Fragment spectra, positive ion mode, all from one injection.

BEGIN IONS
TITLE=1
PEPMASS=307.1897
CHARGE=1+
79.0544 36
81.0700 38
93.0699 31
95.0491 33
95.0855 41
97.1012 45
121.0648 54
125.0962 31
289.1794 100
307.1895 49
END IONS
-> Main product ions: 289.1794 C18H25O3+, 121.0648 C8H9O+, 97.1012 C7H13+, 95.0855 C7H11+. The ion is C18H27O4+. (p = 1.00). Eluted at 10.0 min.

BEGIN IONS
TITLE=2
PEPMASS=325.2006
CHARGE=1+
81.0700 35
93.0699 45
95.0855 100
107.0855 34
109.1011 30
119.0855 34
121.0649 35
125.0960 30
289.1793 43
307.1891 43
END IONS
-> Fragment formulas: 307.1891 C18H27O4+, 289.1793 C18H25O3+, 121.0649 C8H9O+, 95.0855 C7H11+, 93.0699 C7H9+, 81.0700 C6H9+. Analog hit: FA 18:2;O3 | [M+H-2H2O]+ | delta +31.9898 | +O2. Ion formula C18H29O5+. The link is tentative. Eluted at 10.0 min.

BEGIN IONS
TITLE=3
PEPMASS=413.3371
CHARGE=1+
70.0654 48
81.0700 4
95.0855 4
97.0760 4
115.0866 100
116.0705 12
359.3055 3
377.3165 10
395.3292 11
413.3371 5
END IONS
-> Fragment formulas: 115.0866 C5H11N2O+, 70.0654 C4H8N+. Likely formula C23H44N2O4 ([M+H]+, ion C23H45N2O4+). (p = 0.95). Eluted at 10.1 min.

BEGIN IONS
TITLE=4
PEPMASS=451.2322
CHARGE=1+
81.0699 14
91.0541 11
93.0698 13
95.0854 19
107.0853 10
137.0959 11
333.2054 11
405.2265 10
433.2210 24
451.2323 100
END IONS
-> Main product ions: 433.2210 C24H33O7+, 95.0854 C7H11+. Formula C24H34O8 ([M+H]+), rings plus double bonds: 8. No structure assigned. Eluted at 10.1 min.

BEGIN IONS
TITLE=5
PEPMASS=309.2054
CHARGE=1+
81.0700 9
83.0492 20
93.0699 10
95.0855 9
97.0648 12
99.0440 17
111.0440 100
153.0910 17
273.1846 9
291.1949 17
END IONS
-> Fragments: 291.1949 C18H27O3+, 153.0910 C9H13O2+, 111.0440 C6H7O2+, 99.0440 C5H7O2+, 97.0648 C6H9O+, 83.0492 C5H7O+. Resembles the [M+H-H2O]+ spectrum of FA 18:3;O2 (m/z 293.2111); the precursor differs by +O. Ion formula C18H29O4+. Treat the relationship as a lead only. Eluted at 10.1 min.

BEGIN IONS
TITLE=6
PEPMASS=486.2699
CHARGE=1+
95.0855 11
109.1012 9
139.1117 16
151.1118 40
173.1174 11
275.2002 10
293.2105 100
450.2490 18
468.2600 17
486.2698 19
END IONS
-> Main product ions: 293.2105 C18H29O3+, 151.1118 C10H15O+. The ion is C24H40NO9+. (p = 0.92). Eluted at 10.1 min.

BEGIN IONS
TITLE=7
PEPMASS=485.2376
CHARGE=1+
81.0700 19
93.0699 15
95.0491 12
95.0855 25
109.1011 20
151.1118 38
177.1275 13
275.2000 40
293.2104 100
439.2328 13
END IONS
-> Main product ions: 293.2104 C18H29O3+, 275.2000 C18H27O2+, 151.1118 C10H15O+, 109.1011 C8H13+, 95.0855 C7H11+, 81.0700 C6H9+. The ion is C24H37O10+. (p = 0.94). Eluted at 10.2 min.

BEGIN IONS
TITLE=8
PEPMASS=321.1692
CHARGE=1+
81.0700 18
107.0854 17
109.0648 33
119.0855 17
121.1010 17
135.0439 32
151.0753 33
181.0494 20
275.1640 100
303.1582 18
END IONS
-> Fragments: 275.1640 C17H23O3+, 181.0494 C9H9O4+, 151.0753 C9H11O2+, 135.0439 C8H7O2+, 109.0648 C7H9O+, 81.0700 C6H9+. The ion is C18H25O5+. (p = 0.98). Eluted at 10.2 min.

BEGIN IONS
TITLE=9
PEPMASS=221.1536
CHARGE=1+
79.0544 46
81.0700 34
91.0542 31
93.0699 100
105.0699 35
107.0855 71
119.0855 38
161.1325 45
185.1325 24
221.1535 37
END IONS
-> Fragment formulas: 107.0855 C8H11+, 93.0699 C7H9+, 79.0544 C6H7+. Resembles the [M+H-H2O]+ spectrum of Walleminone (C=C1CC(O)C(O)C(C)C(=O)CC2C1CC2(C)C, m/z 235.1693); the precursor differs by -CH2. Ion formula C14H21O2+. The scaffold is a hypothesis. Eluted at 10.2 min.

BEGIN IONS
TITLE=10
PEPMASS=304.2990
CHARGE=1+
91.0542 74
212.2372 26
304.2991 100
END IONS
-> Fragment formulas: 212.2372 C14H30N+, 91.0542 C7H7+. The ion is C21H38N+. (p = 1.00). Eluted at 10.3 min.

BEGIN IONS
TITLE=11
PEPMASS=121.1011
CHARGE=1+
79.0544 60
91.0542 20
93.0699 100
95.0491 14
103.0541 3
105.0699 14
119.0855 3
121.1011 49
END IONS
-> The ion is C9H13+. (p = 1.00). Eluted at 10.3 min.

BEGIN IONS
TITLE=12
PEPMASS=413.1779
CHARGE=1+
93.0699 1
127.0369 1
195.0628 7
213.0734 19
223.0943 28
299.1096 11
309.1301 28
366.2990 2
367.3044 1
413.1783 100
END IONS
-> Assigned ions: 309.1301 C14H22NaO6+, 223.0943 C10H16NaO4+, 213.0734 C8H14NaO5+. Likely formula C18H30O9 ([M+Na]+, ion C18H30NaO9+). (p = 0.99). Eluted at 10.3 min.
Structure candidates for C18H30O9 [M+Na]+, most likely first: CCOC(=O)CC(C)OC(=O)CC(C)OC(=O)CC(C)OC(=O)CC(C)O (in silico) (0.16); not listed (0.84)

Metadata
Source: Solanum lycopersicum
Instrument: Q Exactive
Study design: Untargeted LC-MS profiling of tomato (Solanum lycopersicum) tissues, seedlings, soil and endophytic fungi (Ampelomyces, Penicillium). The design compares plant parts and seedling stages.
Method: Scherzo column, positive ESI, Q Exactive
Material: Seedling
Extract: methanol-water (1:1)
Time: 48h
Data set: Tomato Endophyte Positive Mode
Repository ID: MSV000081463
